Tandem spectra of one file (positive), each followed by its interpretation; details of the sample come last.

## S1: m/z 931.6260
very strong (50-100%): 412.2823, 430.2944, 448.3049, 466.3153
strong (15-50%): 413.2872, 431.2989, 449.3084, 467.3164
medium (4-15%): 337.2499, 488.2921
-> The ion is C52H87N2O12+. Estimated probability 1.00. Observed at 5.1 min.
Peaks:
412.2823: C26H38NO3+
430.2944: C26H40NO4+
448.3049: C26H42NO5+
466.3153: C26H44NO6+
488.2921: C35H38NO+

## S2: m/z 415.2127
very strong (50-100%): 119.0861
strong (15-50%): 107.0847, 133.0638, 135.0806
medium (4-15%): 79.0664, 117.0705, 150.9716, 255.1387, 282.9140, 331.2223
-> The ion is C24H31O6+. Estimated probability 0.97. Observed at 6.1 min.
Peaks:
107.0847: C8H11+
117.0705: C9H9+
119.0861: C9H11+
133.0638: C9H9O+
135.0806: C9H11O+
255.1387: C17H19O2+ loss of C7H12O4

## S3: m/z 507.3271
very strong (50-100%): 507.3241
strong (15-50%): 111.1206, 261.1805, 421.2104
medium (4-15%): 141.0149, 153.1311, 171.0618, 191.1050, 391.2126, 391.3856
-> Unknown. Observed at 7.6 min.

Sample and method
Organism or sample type: Pseudomonas aeruginosa
Instrument: maXis
Strain: PACF09
Treatment: bicarbonate
Dataset: Bicarbonate and Pseudomonas 3D
